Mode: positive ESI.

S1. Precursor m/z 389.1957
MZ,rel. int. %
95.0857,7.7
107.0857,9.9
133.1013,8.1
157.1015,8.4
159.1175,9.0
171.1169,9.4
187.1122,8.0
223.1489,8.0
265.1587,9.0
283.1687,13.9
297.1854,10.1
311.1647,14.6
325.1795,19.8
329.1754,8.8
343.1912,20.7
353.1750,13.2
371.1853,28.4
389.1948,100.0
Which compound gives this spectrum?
Composition C22H29O6+; not identified further. (p = 1.00). RT 8.4 min.
Fragment ions: 389.1948: precursor; 371.1853: C22H27O5+; 353.1750: C22H25O4+; 343.1912: C21H27O4+; 329.1754: C20H25O4+; 325.1795: C21H25O3+; 311.1647: C20H23O3+; 297.1854: C20H25O2+; 283.1687: C19H23O2+; 265.1587: C19H21O+; 223.1489: C17H19+; 187.1122: C13H15O+; 171.1169: C13H15+; 159.1175: C12H15+; 157.1015: C12H13+; 133.1013: C10H13+; 107.0857: C8H11+; 95.0857: C7H11+

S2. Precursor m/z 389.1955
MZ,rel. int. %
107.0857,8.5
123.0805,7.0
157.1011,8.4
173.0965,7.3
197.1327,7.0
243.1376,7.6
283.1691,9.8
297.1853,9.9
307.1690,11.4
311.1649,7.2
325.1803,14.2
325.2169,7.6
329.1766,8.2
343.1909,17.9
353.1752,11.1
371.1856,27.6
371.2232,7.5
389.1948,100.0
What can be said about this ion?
Composition C22H29O6+; not identified further. (p = 1.00). RT 8.3 min.
Fragment ions: 389.1948: precursor; 371.1856: C22H27O5+; 353.1752: C22H25O4+; 343.1909: C21H27O4+; 325.1803: C21H25O3+; 311.1649: C20H23O3+; 307.1690: C21H23O2+; 297.1853: C20H25O2+; 283.1691: C19H23O2+; 243.1376: C16H19O2+; 197.1327: C15H17+; 173.0965: C12H13O+; 157.1011: C12H13+; 123.0805: C8H11O+; 107.0857: C8H11+

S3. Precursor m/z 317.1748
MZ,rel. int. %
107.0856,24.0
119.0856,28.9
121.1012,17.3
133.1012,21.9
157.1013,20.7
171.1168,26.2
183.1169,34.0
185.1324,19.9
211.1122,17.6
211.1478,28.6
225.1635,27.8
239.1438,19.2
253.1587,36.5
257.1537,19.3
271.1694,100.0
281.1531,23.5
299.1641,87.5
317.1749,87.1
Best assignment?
Composition C19H25O4+; not identified further. (p = 1.00). RT 8.2 min.
Fragment ions: 317.1749: precursor; 299.1641: C19H23O3+; 281.1531: C19H21O2+; 271.1694: C18H23O2+; 257.1537: C17H21O2+; 253.1587: C18H21O+; 239.1438: C17H19O+; 225.1635: C17H21+; 211.1478: C16H19+; 211.1122: C15H15O+; 185.1324: C14H17+; 183.1169: C14H15+; 171.1168: C13H15+; 157.1013: C12H13+; 133.1012: C10H13+; 121.1012: C9H13+; 119.0856: C9H11+; 107.0856: C8H11+

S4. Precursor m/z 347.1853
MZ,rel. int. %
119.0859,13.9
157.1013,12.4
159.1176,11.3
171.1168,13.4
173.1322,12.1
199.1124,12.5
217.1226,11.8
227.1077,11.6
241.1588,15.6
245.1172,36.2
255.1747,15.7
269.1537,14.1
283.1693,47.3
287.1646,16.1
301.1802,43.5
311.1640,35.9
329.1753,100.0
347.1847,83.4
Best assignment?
Composition C20H27O5+; not identified further. (p = 1.00). RT 8.2 min.
Fragment ions: 347.1847: precursor; 329.1753: C20H25O4+; 311.1640: C20H23O3+; 301.1802: C19H25O3+; 287.1646: C18H23O3+; 283.1693: C19H23O2+; 269.1537: C18H21O2+; 255.1747: C18H23O+; 245.1172: C15H17O3+; 241.1588: C17H21O+; 227.1077: C15H15O2+; 217.1226: C14H17O2+; 199.1124: C14H15O+; 173.1322: C13H17+; 171.1168: C13H15+; 159.1176: C12H15+; 157.1013: C12H13+; 119.0859: C9H11+

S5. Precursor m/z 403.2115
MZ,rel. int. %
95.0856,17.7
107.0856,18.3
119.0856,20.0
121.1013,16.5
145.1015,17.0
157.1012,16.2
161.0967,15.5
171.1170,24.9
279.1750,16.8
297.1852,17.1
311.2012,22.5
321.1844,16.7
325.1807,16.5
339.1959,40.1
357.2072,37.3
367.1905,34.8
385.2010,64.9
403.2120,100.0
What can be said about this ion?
Composition C23H31O6+; not identified further. (p = 1.00). RT 8.4 min.
Fragment ions: 403.2120: precursor; 385.2010: C23H29O5+; 367.1905: C23H27O4+; 357.2072: C22H29O4+; 339.1959: C22H27O3+; 325.1807: C21H25O3+; 321.1844: C22H25O2+; 311.2012: C21H27O2+; 297.1852: C20H25O2+; 279.1750: C20H23O+; 171.1170: C13H15+; 161.0967: C11H13O+; 157.1012: C12H13+; 145.1015: C11H13+; 121.1013: C9H13+; 119.0856: C9H11+; 107.0856: C8H11+; 95.0856: C7H11+

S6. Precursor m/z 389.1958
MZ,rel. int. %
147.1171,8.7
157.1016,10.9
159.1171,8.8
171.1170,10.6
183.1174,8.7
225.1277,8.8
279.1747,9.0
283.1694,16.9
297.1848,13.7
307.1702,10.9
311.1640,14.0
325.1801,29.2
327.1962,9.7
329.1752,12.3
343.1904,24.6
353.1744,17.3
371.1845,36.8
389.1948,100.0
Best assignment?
Composition C22H29O6+; not identified further. (p = 1.00). RT 8.2 min.
Fragment ions: 389.1948: precursor; 371.1845: C22H27O5+; 353.1744: C22H25O4+; 343.1904: C21H27O4+; 329.1752: C20H25O4+; 327.1962: C21H27O3+; 325.1801: C21H25O3+; 311.1640: C20H23O3+; 307.1702: C21H23O2+; 297.1848: C20H25O2+; 283.1694: C19H23O2+; 279.1747: C20H23O+; 225.1277: C16H17O+; 183.1174: C14H15+; 171.1170: C13H15+; 159.1171: C12H15+; 157.1016: C12H13+; 147.1171: C11H15+

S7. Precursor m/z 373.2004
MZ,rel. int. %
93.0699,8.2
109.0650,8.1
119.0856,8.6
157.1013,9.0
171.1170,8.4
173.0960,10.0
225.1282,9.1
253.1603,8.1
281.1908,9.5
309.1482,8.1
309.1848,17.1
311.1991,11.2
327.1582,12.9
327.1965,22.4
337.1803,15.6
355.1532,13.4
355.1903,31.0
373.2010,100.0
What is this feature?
Composition C22H29O5+; not identified further. (p = 1.00). RT 8.4 min.
Fragment ions: 373.2010: precursor; 355.1903: C22H27O4+; 337.1803: C22H25O3+; 327.1965: C21H27O3+; 327.1582: C20H23O4+; 309.1848: C21H25O2+; 309.1482: C20H21O3+; 281.1908: C20H25O+; 225.1282: C16H17O+; 173.0960: C12H13O+; 171.1170: C13H15+; 157.1013: C12H13+; 119.0856: C9H11+; 109.0650: C7H9O+; 93.0699: C7H9+

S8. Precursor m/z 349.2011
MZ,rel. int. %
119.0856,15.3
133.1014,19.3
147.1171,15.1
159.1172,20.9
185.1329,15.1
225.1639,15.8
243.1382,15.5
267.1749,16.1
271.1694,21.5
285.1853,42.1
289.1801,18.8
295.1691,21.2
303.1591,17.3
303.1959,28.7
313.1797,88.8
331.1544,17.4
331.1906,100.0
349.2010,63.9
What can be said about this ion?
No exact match. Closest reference: 5,9-dimethyltetracyclo[11.2.1.0,.0,]hexadecane-5,14-dicarboxylic acid, CC1(C(=O)O)CCCC2(C)C3CCC4CC3(CCC12)CC4C(=O)O ([M+H-H2O]+ 317.2111), shifted by +31.9898 (+O2). That gives C20H29O5+. Treat the relationship as a lead only. RT 8.4 min.
Fragment ions: 349.2010: precursor; 331.1906: C20H27O4+; 313.1797: C20H25O3+; 303.1959: C19H27O3+; 295.1691: C20H23O2+; 285.1853: C19H25O2+; 271.1694: C18H23O2+; 243.1382: C16H19O2+; 185.1329: C14H17+; 159.1172: C12H15+; 147.1171: C11H15+; 133.1014: C10H13+; 119.0856: C9H11+

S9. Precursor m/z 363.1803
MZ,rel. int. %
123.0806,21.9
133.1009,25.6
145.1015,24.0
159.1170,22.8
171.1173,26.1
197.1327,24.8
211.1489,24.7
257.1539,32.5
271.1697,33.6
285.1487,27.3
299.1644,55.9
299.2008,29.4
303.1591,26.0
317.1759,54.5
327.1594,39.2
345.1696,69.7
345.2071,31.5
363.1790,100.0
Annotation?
C20H27O6+; most likely C20H26O6 as [M+H]+. No structure assigned. (p = 0.90). RT 8.4 min.
Fragment ions: 363.1790: precursor; 345.1696: C20H25O5+; 327.1594: C20H23O4+; 317.1759: C19H25O4+; 303.1591: C18H23O4+; 299.1644: C19H23O3+; 285.1487: C18H21O3+; 271.1697: C18H23O2+; 257.1539: C17H21O2+; 211.1489: C16H19+; 197.1327: C15H17+; 171.1173: C13H15+; 159.1170: C12H15+; 145.1015: C11H13+; 133.1009: C10H13+; 123.0806: C8H11O+

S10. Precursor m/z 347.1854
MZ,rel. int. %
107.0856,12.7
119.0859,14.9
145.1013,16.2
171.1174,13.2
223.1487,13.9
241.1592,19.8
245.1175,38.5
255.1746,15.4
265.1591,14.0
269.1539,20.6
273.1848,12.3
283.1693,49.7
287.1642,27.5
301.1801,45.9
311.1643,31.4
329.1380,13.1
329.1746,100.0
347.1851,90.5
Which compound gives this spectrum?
Composition C20H27O5+; not identified further. (p = 1.00). RT 8.3 min.
Fragment ions: 347.1851: precursor; 329.1746: C20H25O4+; 311.1643: C20H23O3+; 301.1801: C19H25O3+; 287.1642: C18H23O3+; 283.1693: C19H23O2+; 273.1848: C18H25O2+; 269.1539: C18H21O2+; 265.1591: C19H21O+; 255.1746: C18H23O+; 245.1175: C15H17O3+; 241.1592: C17H21O+; 223.1487: C17H19+; 171.1174: C13H15+; 145.1013: C11H13+; 119.0859: C9H11+; 107.0856: C8H11+

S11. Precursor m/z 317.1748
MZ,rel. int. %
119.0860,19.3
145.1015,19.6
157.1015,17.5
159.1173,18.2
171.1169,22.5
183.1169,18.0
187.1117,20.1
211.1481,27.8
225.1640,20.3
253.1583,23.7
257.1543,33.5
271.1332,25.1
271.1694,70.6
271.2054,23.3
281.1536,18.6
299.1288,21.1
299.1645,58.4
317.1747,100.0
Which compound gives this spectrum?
Composition C19H25O4+; not identified further. (p = 1.00). RT 8.3 min.
Fragment ions: 317.1747: precursor; 299.1645: C19H23O3+; 281.1536: C19H21O2+; 271.1694: C18H23O2+; 271.1332: C17H19O3+; 257.1543: C17H21O2+; 253.1583: C18H21O+; 225.1640: C17H21+; 211.1481: C16H19+; 187.1117: C13H15O+; 183.1169: C14H15+; 171.1169: C13H15+; 159.1173: C12H15+; 157.1015: C12H13+; 145.1015: C11H13+; 119.0860: C9H11+

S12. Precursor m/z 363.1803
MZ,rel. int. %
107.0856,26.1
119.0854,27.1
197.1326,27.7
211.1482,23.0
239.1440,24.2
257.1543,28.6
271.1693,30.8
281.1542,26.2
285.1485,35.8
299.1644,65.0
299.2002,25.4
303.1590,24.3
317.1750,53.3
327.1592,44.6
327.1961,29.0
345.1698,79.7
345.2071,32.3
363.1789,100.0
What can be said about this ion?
C20H27O6+; most likely C20H26O6 as [M+H]+. No structure assigned. (p = 0.92). RT 8.3 min.
Fragment ions: 363.1789: precursor; 345.1698: C20H25O5+; 327.1592: C20H23O4+; 317.1750: C19H25O4+; 303.1590: C18H23O4+; 299.1644: C19H23O3+; 285.1485: C18H21O3+; 281.1542: C19H21O2+; 271.1693: C18H23O2+; 257.1543: C17H21O2+; 239.1440: C17H19O+; 211.1482: C16H19+; 197.1326: C15H17+; 119.0854: C9H11+; 107.0856: C8H11+

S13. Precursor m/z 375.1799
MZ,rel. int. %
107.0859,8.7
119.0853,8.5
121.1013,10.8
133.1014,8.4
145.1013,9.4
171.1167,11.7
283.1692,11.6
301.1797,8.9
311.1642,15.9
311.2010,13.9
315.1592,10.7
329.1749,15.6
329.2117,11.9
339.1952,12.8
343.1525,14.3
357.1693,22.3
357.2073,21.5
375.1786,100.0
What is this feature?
Composition C21H27O6+; not identified further. (p = 1.00). RT 8.3 min.
Fragment ions: 375.1786: precursor; 357.1693: C21H25O5+; 329.1749: C20H25O4+; 315.1592: C19H23O4+; 311.1642: C20H23O3+; 301.1797: C19H25O3+; 283.1692: C19H23O2+; 171.1167: C13H15+; 145.1013: C11H13+; 133.1014: C10H13+; 121.1013: C9H13+; 119.0853: C9H11+; 107.0859: C8H11+

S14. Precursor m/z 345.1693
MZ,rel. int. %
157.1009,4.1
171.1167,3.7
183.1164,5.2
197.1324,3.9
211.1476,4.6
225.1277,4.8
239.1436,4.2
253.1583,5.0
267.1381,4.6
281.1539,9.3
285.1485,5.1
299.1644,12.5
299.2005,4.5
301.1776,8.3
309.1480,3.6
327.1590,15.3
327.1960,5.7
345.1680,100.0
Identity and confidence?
Composition C20H25O5+; not identified further. (p = 1.00). RT 8.3 min.
Fragment ions: 345.1680: precursor; 327.1590: C20H23O4+; 309.1480: C20H21O3+; 299.1644: C19H23O3+; 285.1485: C18H21O3+; 281.1539: C19H21O2+; 267.1381: C18H19O2+; 253.1583: C18H21O+; 239.1436: C17H19O+; 225.1277: C16H17O+; 211.1476: C16H19+; 197.1324: C15H17+; 183.1164: C14H15+; 171.1167: C13H15+; 157.1009: C12H13+

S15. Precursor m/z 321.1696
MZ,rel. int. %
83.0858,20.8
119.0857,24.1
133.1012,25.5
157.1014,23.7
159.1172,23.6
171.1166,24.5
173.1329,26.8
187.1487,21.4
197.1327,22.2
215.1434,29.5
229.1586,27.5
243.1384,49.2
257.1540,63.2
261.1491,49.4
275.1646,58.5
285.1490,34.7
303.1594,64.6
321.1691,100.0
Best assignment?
C18H25O5+; most likely C18H24O5 as [M+H]+. No structure assigned. (p = 0.86). RT 8.3 min.
Fragment ions: 321.1691: precursor; 303.1594: C18H23O4+; 285.1490: C18H21O3+; 275.1646: C17H23O3+; 261.1491: C16H21O3+; 257.1540: C17H21O2+; 243.1384: C16H19O2+; 229.1586: C16H21O+; 215.1434: C15H19O+; 197.1327: C15H17+; 187.1487: C14H19+; 173.1329: C13H17+; 171.1166: C13H15+; 159.1172: C12H15+; 157.1014: C12H13+; 133.1012: C10H13+; 119.0857: C9H11+; 83.0858: C6H11+

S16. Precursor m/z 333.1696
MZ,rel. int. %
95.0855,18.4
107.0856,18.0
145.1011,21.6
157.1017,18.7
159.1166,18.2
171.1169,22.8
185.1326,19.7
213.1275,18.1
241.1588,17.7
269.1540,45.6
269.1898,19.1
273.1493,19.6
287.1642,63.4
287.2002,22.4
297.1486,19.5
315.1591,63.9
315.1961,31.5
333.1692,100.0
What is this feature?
Composition C19H25O5+; not identified further. (p = 1.00). RT 8.3 min.
Fragment ions: 333.1692: precursor; 315.1591: C19H23O4+; 297.1486: C19H21O3+; 287.1642: C18H23O3+; 273.1493: C17H21O3+; 269.1540: C18H21O2+; 241.1588: C17H21O+; 213.1275: C15H17O+; 185.1326: C14H17+; 171.1169: C13H15+; 159.1166: C12H15+; 157.1017: C12H13+; 145.1011: C11H13+; 107.0856: C8H11+; 95.0855: C7H11+

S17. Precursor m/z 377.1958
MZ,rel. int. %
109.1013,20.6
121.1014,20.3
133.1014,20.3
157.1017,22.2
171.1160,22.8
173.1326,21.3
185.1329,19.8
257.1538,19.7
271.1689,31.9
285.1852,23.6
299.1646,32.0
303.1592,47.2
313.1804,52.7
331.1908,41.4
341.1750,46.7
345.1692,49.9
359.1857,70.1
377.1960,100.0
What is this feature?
Composition C21H29O6+; not identified further. (p = 1.00). RT 8.4 min.
Fragment ions: 377.1960: precursor; 359.1857: C21H27O5+; 345.1692: C20H25O5+; 341.1750: C21H25O4+; 331.1908: C20H27O4+; 313.1804: C20H25O3+; 303.1592: C18H23O4+; 299.1646: C19H23O3+; 285.1852: C19H25O2+; 271.1689: C18H23O2+; 257.1538: C17H21O2+; 185.1329: C14H17+; 173.1326: C13H17+; 157.1017: C12H13+; 133.1014: C10H13+; 121.1014: C9H13+; 109.1013: C8H13+

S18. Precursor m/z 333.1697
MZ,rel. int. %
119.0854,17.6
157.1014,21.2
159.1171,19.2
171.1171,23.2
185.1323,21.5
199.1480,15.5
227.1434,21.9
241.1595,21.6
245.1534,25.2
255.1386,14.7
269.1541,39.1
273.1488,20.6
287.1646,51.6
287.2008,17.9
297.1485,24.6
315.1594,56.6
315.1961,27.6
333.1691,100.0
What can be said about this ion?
Composition C19H25O5+; not identified further. (p = 1.00). RT 8.2 min.
Fragment ions: 333.1691: precursor; 315.1594: C19H23O4+; 297.1485: C19H21O3+; 287.1646: C18H23O3+; 273.1488: C17H21O3+; 269.1541: C18H21O2+; 255.1386: C17H19O2+; 245.1534: C16H21O2+; 241.1595: C17H21O+; 227.1434: C16H19O+; 199.1480: C15H19+; 185.1323: C14H17+; 171.1171: C13H15+; 159.1171: C12H15+; 157.1014: C12H13+; 119.0854: C9H11+

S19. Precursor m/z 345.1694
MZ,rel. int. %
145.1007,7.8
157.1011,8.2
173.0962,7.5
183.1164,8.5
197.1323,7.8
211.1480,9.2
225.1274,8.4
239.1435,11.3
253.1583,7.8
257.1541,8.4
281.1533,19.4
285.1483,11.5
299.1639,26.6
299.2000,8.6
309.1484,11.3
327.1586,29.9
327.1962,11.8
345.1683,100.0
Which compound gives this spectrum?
Composition C20H25O5+; not identified further. (p = 1.00). RT 8.2 min.
Fragment ions: 345.1683: precursor; 327.1586: C20H23O4+; 309.1484: C20H21O3+; 299.1639: C19H23O3+; 285.1483: C18H21O3+; 281.1533: C19H21O2+; 257.1541: C17H21O2+; 253.1583: C18H21O+; 239.1435: C17H19O+; 225.1274: C16H17O+; 211.1480: C16H19+; 197.1323: C15H17+; 183.1164: C14H15+; 173.0962: C12H13O+; 157.1011: C12H13+; 145.1007: C11H13+

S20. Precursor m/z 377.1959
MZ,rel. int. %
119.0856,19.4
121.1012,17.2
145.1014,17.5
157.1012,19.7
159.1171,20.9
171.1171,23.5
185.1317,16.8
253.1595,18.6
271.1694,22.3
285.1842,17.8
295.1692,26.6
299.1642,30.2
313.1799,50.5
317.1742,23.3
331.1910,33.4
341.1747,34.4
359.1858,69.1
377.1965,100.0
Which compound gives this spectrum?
C21H29O6+; most likely C21H28O6 as [M+H]+. No structure assigned. (p = 0.89). RT 8.3 min.
Fragment ions: 377.1965: precursor; 359.1858: C21H27O5+; 341.1747: C21H25O4+; 331.1910: C20H27O4+; 317.1742: C19H25O4+; 313.1799: C20H25O3+; 299.1642: C19H23O3+; 295.1692: C20H23O2+; 285.1842: C19H25O2+; 271.1694: C18H23O2+; 253.1595: C18H21O+; 185.1317: C14H17+; 171.1171: C13H15+; 159.1171: C12H15+; 157.1012: C12H13+; 145.1014: C11H13+; 121.1012: C9H13+; 119.0856: C9H11+

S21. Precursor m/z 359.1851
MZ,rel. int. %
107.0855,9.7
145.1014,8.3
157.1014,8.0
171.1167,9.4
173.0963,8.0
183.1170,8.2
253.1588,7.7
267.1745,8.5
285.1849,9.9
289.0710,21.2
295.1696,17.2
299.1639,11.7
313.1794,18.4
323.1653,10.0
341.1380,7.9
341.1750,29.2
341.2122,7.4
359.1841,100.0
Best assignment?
Composition C21H27O5+; not identified further. (p = 1.00). RT 8.4 min.
Fragment ions: 359.1841: precursor; 341.1750: C21H25O4+; 323.1653: C21H23O3+; 313.1794: C20H25O3+; 299.1639: C19H23O3+; 295.1696: C20H23O2+; 285.1849: C19H25O2+; 267.1745: C19H23O+; 253.1588: C18H21O+; 183.1170: C14H15+; 173.0963: C12H13O+; 171.1167: C13H15+; 157.1014: C12H13+; 145.1014: C11H13+; 107.0855: C8H11+

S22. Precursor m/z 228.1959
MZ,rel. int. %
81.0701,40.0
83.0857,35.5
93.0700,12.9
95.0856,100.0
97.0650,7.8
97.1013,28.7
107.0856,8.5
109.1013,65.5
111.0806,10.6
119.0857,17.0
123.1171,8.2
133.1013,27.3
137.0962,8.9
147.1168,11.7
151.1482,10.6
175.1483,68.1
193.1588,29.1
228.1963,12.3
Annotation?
Composition C13H26NO2+; not identified further. Likely class: Fatty Acyls. (p = 1.00). RT 8.2 min.
Fragment ions: 228.1963: precursor; 193.1588: C13H21O+; 175.1483: C13H19+; 151.1482: C11H19+; 147.1168: C11H15+; 133.1013: C10H13+; 123.1171: C9H15+; 119.0857: C9H11+; 111.0806: C7H11O+; 109.1013: C8H13+; 107.0856: C8H11+; 97.1013: C7H13+; 97.0650: C6H9O+; 95.0856: C7H11+; 93.0700: C7H9+; 83.0857: C6H11+; 81.0701: C6H9+

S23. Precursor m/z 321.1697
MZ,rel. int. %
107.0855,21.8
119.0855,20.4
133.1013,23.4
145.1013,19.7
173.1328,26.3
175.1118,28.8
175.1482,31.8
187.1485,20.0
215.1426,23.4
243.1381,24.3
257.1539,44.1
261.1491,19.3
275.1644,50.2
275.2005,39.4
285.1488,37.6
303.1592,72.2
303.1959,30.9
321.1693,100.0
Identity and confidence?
C18H25O5+; most likely C18H24O5 as [M+H]+. No structure assigned. (p = 0.86). RT 8.4 min.
Fragment ions: 321.1693: precursor; 303.1592: C18H23O4+; 285.1488: C18H21O3+; 275.1644: C17H23O3+; 261.1491: C16H21O3+; 257.1539: C17H21O2+; 243.1381: C16H19O2+; 215.1426: C15H19O+; 187.1485: C14H19+; 175.1482: C13H19+; 175.1118: C12H15O+; 173.1328: C13H17+; 145.1013: C11H13+; 133.1013: C10H13+; 119.0855: C9H11+; 107.0855: C8H11+

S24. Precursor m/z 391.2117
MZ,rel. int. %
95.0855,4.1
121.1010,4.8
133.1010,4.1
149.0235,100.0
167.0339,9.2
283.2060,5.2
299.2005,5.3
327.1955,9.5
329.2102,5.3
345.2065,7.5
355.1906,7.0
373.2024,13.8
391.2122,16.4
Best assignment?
Composition C22H31O6+; not identified further. (p = 1.00). RT 8.3 min.
Fragment ions: 391.2122: precursor; 373.2024: C22H29O5+; 355.1906: C22H27O4+; 345.2065: C21H29O4+; 329.2102: C21H29O3+; 327.1955: C21H27O3+; 299.2005: C20H27O2+; 283.2060: C20H27O+; 167.0339: C8H7O4+; 149.0235: C8H5O3+; 133.1010: C10H13+; 121.1010: C9H13+; 95.0855: C7H11+

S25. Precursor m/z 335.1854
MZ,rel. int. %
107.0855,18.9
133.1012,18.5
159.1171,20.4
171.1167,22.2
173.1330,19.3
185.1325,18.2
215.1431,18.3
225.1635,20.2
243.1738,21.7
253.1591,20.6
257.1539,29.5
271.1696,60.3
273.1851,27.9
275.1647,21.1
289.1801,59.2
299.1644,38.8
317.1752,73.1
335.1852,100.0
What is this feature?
Composition C19H27O5+; not identified further. (p = 1.00). RT 8.2 min.
Fragment ions: 335.1852: precursor; 317.1752: C19H25O4+; 299.1644: C19H23O3+; 289.1801: C18H25O3+; 275.1647: C17H23O3+; 273.1851: C18H25O2+; 271.1696: C18H23O2+; 257.1539: C17H21O2+; 253.1591: C18H21O+; 243.1738: C17H23O+; 225.1635: C17H21+; 215.1431: C15H19O+; 185.1325: C14H17+; 173.1330: C13H17+; 171.1167: C13H15+; 159.1171: C12H15+; 133.1012: C10H13+; 107.0855: C8H11+

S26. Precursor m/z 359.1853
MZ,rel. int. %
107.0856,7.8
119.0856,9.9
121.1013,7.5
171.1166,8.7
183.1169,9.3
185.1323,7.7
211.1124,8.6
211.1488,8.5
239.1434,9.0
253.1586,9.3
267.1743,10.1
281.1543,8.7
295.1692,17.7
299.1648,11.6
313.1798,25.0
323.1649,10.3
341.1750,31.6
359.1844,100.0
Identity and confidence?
Composition C21H27O5+; not identified further. (p = 1.00). RT 8.3 min.
Fragment ions: 359.1844: precursor; 341.1750: C21H25O4+; 323.1649: C21H23O3+; 313.1798: C20H25O3+; 299.1648: C19H23O3+; 295.1692: C20H23O2+; 281.1543: C19H21O2+; 267.1743: C19H23O+; 253.1586: C18H21O+; 239.1434: C17H19O+; 211.1488: C16H19+; 211.1124: C15H15O+; 185.1323: C14H17+; 183.1169: C14H15+; 171.1166: C13H15+; 121.1013: C9H13+; 119.0856: C9H11+; 107.0856: C8H11+

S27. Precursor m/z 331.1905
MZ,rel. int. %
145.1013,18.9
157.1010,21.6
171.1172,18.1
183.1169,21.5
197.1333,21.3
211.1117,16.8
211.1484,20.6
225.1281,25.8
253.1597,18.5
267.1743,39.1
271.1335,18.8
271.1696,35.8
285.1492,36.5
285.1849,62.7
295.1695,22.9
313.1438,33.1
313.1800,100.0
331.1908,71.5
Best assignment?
Composition C20H27O4+; not identified further. (p = 1.00). RT 8.3 min.
Fragment ions: 331.1908: precursor; 313.1800: C20H25O3+; 295.1695: C20H23O2+; 285.1849: C19H25O2+; 285.1492: C18H21O3+; 271.1696: C18H23O2+; 271.1335: C17H19O3+; 267.1743: C19H23O+; 253.1597: C18H21O+; 225.1281: C16H17O+; 211.1484: C16H19+; 211.1117: C15H15O+; 197.1333: C15H17+; 183.1169: C14H15+; 171.1172: C13H15+; 157.1010: C12H13+; 145.1013: C11H13+

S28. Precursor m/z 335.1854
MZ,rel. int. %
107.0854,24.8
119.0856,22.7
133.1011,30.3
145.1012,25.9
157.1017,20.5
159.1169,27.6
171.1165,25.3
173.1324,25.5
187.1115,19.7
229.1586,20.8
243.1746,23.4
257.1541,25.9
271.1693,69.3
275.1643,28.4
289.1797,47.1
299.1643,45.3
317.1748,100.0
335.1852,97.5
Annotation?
Composition C19H27O5+; not identified further. (p = 1.00). RT 8.3 min.
Fragment ions: 335.1852: precursor; 317.1748: C19H25O4+; 299.1643: C19H23O3+; 289.1797: C18H25O3+; 275.1643: C17H23O3+; 271.1693: C18H23O2+; 257.1541: C17H21O2+; 243.1746: C17H23O+; 229.1586: C16H21O+; 187.1115: C13H15O+; 173.1324: C13H17+; 171.1165: C13H15+; 159.1169: C12H15+; 157.1017: C12H13+; 145.1012: C11H13+; 133.1011: C10H13+; 119.0856: C9H11+; 107.0854: C8H11+

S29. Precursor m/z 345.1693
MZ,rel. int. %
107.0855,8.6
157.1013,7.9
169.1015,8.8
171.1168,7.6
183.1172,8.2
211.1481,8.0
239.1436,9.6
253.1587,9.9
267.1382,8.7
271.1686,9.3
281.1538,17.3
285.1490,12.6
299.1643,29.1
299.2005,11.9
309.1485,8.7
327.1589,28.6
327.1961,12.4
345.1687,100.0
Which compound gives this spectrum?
Composition C20H25O5+; not identified further. (p = 1.00). RT 8.4 min.
Fragment ions: 345.1687: precursor; 327.1589: C20H23O4+; 309.1485: C20H21O3+; 299.1643: C19H23O3+; 285.1490: C18H21O3+; 281.1538: C19H21O2+; 271.1686: C18H23O2+; 267.1382: C18H19O2+; 253.1587: C18H21O+; 239.1436: C17H19O+; 211.1481: C16H19+; 183.1172: C14H15+; 171.1168: C13H15+; 169.1015: C13H13+; 157.1013: C12H13+; 107.0855: C8H11+

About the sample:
Source given for the study: environmental samples
Acquired on: Q Exactive
Run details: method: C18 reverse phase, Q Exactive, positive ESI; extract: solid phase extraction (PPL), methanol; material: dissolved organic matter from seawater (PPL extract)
Dataset: Lab ETNP 2017 and 2018
MassIVE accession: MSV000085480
